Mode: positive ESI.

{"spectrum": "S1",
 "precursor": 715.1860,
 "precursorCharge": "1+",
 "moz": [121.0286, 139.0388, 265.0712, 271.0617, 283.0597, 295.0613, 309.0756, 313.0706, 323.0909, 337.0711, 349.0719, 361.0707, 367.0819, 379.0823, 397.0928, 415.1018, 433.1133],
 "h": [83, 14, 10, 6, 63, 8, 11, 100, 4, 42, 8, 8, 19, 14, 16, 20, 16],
 "ion": ["C7H5O2+", "C7H7O3+", "C13H13O6+", "", "C16H11O5+", "C17H11O5+", "C18H13O5+", "C17H13O6+", "C19H15O5+", "C19H13O6+", "C20H13O6+", "C21H13O6+", "C20H15O7+", "C21H15O7+", "C21H17O8+", "C21H19O9+", "C21H21O10+"]}
Call: C34H35O17+; most likely C34H34O17 as [M+H]+. No structure assigned. Class: Flavonoids. (p = 0.99). RT 151 s.
Chance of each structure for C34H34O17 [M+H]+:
15% O=C(OCC1OC(OC2C(c3c(O)cc4oc(-c5ccc(O)cc5)cc(=O)c4c3O)OC(CO)C(O)C2O)C(O)C(O)C1O)c1ccc(O)cc1 (in silico)
6% O=C(OCC1OC(Oc2cc3oc(-c4ccc(O)cc4)cc(=O)c3c(O)c2C2OC(CO)C(O)C(O)C2O)C(O)C(O)C1O)c1ccc(O)cc1 (in silico)
79% something else

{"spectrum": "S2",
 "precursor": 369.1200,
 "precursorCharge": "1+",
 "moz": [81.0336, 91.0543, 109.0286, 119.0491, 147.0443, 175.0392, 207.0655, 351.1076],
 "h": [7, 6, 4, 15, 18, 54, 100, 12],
 "ion": ["C5H5O+", "C7H7+", "C6H5O2+", "C8H7O+", "C9H7O2+", "C10H7O3+", "C11H11O4+", "C17H19O8+ (H2O lost)"]}
Call: Ion formula C17H21O9+; adduct and structure open. Class: Cinnamic acids and derivatives. (p = 1.00). RT 152 s.

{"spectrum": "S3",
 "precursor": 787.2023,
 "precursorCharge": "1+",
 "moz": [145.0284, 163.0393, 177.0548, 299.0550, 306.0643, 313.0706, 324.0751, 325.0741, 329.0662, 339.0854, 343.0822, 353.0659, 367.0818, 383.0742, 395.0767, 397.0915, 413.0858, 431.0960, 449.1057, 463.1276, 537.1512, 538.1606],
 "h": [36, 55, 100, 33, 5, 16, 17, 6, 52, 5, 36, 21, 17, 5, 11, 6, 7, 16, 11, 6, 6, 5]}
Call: Not annotated. RT 153 s.

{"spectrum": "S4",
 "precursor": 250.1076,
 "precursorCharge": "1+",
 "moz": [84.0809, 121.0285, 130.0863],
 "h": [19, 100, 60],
 "ion": ["C5H10N+", "C7H5O2+", "C6H12NO2+"]}
Call: C13H16NO4+; most likely C13H15NO4 as [M+H]+. No structure assigned. (p = 0.98). RT 153 s.
Chance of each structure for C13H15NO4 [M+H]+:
12% 1-(4-hydroxybenzoyl)piperidine-2-carboxylic acid, O=C(O)C1CCCCN1C(=O)c1ccc(O)cc1
5% 1-(4-hydroxybenzoyl)-2-methylpyrrolidine-2-carboxylic acid, CC1(C(=O)O)CCCN1C(=O)c1ccc(O)cc1
83% something else

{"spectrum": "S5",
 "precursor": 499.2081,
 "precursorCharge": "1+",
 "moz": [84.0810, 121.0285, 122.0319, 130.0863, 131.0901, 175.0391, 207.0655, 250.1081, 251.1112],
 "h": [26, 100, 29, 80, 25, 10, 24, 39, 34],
 "ion": ["C5H10N+", "C7H5O2+", "", "C6H12NO2+", "", "C10H7O3+", "C11H11O4+", "C13H16NO4+", ""]}
Call: Ion formula C26H31N2O8+; adduct and structure open. (p = 0.96). RT 154 s.
Chance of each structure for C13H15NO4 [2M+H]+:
23% 1-(4-hydroxybenzoyl)piperidine-2-carboxylic acid, O=C(O)C1CCCCN1C(=O)c1ccc(O)cc1
8% 1-[(4-hydroxybenzoyl)amino]cyclopentane-1-carboxylic acid, O=C(NC1(C(=O)O)CCCC1)c1ccc(O)cc1
3% 1-(4-hydroxybenzoyl)-2-methylpyrrolidine-2-carboxylic acid, CC1(C(=O)O)CCCN1C(=O)c1ccc(O)cc1
66% something else

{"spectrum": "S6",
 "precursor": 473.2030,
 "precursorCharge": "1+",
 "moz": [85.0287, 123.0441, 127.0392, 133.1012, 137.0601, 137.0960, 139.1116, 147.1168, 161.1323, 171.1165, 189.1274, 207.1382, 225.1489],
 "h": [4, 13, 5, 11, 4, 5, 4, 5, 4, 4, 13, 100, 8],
 "ion": ["C4H5O2+", "C7H7O2+", "C6H7O3+", "C10H13+", "C8H9O2+", "C9H13O+", "C9H15O+", "C11H15+", "C12H17+", "C13H15+", "C13H17O+", "C13H19O2+", "C13H21O3+"]}
Call: Ion formula C22H33O11+; adduct and structure open. (p = 0.99). RT 155 s.

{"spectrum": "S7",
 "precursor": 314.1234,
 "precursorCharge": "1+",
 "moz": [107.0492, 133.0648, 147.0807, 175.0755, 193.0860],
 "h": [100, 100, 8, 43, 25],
 "ion": ["C7H7O+", "C9H9O+", "C10H11O+", "C11H11O2+", "C11H13O3+"]}
Call: Ion formula C14H20NO7+; adduct and structure open. (p = 0.94). RT 156 s.

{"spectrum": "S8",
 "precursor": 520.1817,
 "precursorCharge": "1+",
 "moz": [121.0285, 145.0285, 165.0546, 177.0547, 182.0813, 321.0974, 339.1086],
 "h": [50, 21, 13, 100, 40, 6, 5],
 "ion": ["C7H5O2+", "C9H5O2+", "C9H9O3+", "C10H9O3+", "C9H12NO3+", "C16H17O7+", "C16H19O8+"]}
Call: Ion formula C25H30NO11+; adduct and structure open. Class: Cinnamic acids and derivatives. (p = 0.99). RT 158 s.

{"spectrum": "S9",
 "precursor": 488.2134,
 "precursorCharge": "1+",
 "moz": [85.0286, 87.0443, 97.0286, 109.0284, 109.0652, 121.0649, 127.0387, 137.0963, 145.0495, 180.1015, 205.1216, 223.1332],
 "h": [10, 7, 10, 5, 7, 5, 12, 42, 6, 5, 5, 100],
 "ion": ["C4H5O2+", "C4H7O2+", "C5H5O2+", "C6H5O2+", "C7H9O+", "C8H9O+", "C6H7O3+", "C9H13O+", "C6H9O4+", "C10H14NO2+", "C13H17O2+", "C13H19O3+"]}
Call: C22H34NO11+; most likely C22H30O11 as [M+NH4]+. No structure assigned. (p = 0.97). RT 158 s.

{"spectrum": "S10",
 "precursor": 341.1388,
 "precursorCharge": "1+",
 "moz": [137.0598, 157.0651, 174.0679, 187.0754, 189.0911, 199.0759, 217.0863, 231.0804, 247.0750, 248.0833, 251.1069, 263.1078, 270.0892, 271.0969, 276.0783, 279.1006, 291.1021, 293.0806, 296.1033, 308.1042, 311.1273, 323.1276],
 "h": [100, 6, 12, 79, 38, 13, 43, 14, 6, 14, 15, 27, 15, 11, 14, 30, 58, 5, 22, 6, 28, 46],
 "ion": ["C8H9O2+", "C11H9O+", "C11H10O2+•", "C12H11O2+", "C12H13O2+", "C13H11O2+", "C13H13O3+", "C17H11O+", "C17H11O2+ (C3H10O3 lost)", "C17H12O2+•", "C17H15O2+ (C3H6O3 lost)", "C18H15O2+ (C2H6O3 lost)", "C16H14O4+•", "C16H15O4+ (C4H6O lost)", "C18H12O3+•", "", "C19H15O3+ (CH6O2 lost)", "C18H13O4+ (C2H8O lost)", "", "", "C19H19O4+ (CH2O lost)", "C20H19O4+ (H2O lost)"]}
Call: Ion formula C20H21O5+; adduct and structure open. (p = 1.00). RT 159 s.

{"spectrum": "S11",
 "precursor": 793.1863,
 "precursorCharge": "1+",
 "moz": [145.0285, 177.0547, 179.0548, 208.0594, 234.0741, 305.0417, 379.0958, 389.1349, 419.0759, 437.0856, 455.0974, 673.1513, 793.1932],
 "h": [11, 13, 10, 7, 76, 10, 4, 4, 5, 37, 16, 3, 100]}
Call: Not annotated. RT 160 s.

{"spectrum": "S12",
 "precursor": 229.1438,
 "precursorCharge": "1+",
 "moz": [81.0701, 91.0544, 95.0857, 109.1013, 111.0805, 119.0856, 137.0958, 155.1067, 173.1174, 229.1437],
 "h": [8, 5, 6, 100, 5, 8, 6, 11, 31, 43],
 "ion": ["C6H9+", "C7H7+", "C7H11+", "C8H13+", "C7H11O+", "C9H11+", "C9H13O+ (C3H8O3 lost)", "C9H15O2+ (C3H6O2 lost)", "C9H17O3+ (C3H4O lost)", "C12H21O4+ precursor"]}
Call: C12H21O4+; most likely C12H20O4 as [M+H]+. No structure assigned. (p = 0.92). RT 163 s.

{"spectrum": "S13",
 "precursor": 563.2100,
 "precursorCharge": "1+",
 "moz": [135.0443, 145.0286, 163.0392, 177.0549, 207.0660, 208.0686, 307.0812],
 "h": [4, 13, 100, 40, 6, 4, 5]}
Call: Not annotated. RT 169 s.

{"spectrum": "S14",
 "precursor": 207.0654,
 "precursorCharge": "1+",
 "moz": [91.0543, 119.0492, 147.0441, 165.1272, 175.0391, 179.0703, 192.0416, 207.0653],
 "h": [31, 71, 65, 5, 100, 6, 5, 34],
 "ion": ["C7H7+", "C8H7O+ (C3H4O3 lost)", "C9H7O2+ (C2H4O2 lost)", "", "C10H7O3+ (CH4O lost)", "C10H11O3+ (CO lost)", "", "C11H11O4+ precursor"]}
Call: Ion formula C11H11O4+; adduct and structure open. Class: Cinnamic acids and derivatives. (p = 1.00). RT 170 s.

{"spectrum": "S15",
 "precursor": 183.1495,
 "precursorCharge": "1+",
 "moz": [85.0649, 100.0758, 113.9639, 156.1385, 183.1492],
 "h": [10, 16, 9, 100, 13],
 "ion": ["C5H9O+ (C5H10N2 lost)", "C5H10NO+ (C5H9N lost)", "", "C9H18NO+ (HCN lost)", "C10H19N2O+ precursor"]}
Call: C10H19N2O+; most likely C10H18N2O as [M+H]+. No structure assigned. (p = 0.94). RT 171 s.

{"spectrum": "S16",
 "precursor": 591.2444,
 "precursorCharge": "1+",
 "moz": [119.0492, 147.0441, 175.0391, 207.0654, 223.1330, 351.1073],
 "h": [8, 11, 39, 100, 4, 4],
 "ion": ["C8H7O+", "C9H7O2+", "C10H7O3+", "C11H11O4+", "C13H19O3+", "C17H19O8+"]}
Call: Ion formula C30H39O12+; adduct and structure open. (p = 1.00). RT 173 s.

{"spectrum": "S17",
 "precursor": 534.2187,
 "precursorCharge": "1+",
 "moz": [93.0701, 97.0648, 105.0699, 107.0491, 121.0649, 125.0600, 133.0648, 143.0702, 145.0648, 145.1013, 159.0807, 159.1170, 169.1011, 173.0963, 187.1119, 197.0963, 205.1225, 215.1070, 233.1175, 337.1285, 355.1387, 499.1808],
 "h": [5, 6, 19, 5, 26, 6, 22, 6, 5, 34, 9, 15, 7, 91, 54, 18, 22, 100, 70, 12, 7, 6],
 "ion": ["C7H9+", "C6H9O+", "C8H9+", "C7H7O+", "C8H9O+", "C7H9O2+", "C9H9O+", "C7H11O3+", "C10H9O+", "C11H13+", "C11H11O+", "C12H15+", "C13H13+", "C12H13O+", "C13H15O+", "C14H13O+", "C13H17O2+", "C14H15O2+", "C14H17O3+", "C17H21O7+", "C17H23O8+", "C23H31O12+ (H2O + NH3 lost)"]}
Call: C23H36NO13+; most likely C23H32O13 as [M+NH4]+. No structure assigned. (p = 1.00). RT 177 s.

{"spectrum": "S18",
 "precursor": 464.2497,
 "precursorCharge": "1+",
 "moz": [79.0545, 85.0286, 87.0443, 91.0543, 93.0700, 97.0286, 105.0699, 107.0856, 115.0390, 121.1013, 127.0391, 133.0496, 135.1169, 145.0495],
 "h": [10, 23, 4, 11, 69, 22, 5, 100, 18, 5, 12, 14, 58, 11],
 "ion": ["C6H7+", "C4H5O2+", "C4H7O2+", "C7H7+", "C7H9+", "C5H5O2+", "C8H9+", "C8H11+", "C5H7O3+", "", "C6H7O3+", "C5H9O4+", "C10H15+", "C6H9O4+"]}
Call: C21H34O10, [M+NH4]+: CC1(C)C2CC=C(COC3OC(COC4OCC(O)(CO)C4O)C(O)C(O)C3O)C1C2 or an isomer (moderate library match). (Lipids and lipid-like molecules / Prenol lipids). RT 184 s.

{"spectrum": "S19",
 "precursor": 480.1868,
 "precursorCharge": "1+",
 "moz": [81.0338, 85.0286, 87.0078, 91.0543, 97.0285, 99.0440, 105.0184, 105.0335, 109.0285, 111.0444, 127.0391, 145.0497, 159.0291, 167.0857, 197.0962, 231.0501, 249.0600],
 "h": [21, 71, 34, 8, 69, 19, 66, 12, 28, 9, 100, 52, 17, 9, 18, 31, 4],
 "ion": ["C5H5O+", "C4H5O2+", "C3H3O3+", "C7H7+", "C5H5O2+", "C5H7O2+", "C3H5O4+", "C7H5O+", "C6H5O2+", "C6H7O2+", "C6H7O3+", "C6H9O4+", "C6H7O5+", "C13H11+", "C14H13O+", "C9H11O7+", "C9H13O8+"]}
Call: C23H30NO10+; most likely C23H26O10 as [M+NH4]+. No structure assigned. (p = 0.97). RT 185 s.
Chance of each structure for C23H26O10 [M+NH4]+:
16% O=C(O)CC(=O)OCC1OC(OC(c2ccccc2)C(O)c2ccccc2)C(O)C(O)C1O (in silico)
84% something else

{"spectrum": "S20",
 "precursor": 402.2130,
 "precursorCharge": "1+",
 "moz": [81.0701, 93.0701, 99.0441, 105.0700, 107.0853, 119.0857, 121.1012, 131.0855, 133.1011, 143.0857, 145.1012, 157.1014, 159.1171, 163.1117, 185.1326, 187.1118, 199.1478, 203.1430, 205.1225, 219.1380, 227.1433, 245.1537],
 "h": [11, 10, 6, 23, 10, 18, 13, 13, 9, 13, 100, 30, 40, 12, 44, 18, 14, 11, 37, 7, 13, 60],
 "ion": ["C6H9+", "C7H9+", "C5H7O2+", "C8H9+", "C8H11+", "C9H11+", "C9H13+", "C10H11+", "C10H13+", "C11H11+", "C11H13+", "C12H13+", "C12H15+", "C11H15O+", "C14H17+", "C13H15O+", "C15H19+", "C14H19O+", "C13H17O2+", "C14H19O2+", "C16H19O+", "C16H21O2+"]}
Call: C19H32NO8+; most likely C19H28O8 as [M+NH4]+. No structure assigned. (p = 0.97). RT 188 s.

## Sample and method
Source: Cucumis melo (melon)
Mass spectrometer: Q Exactive
Sample: treatment: Pseudomonas chlororaphis 1606 alone; time: 5 days; material: leaves
Dataset: bacterized leaves
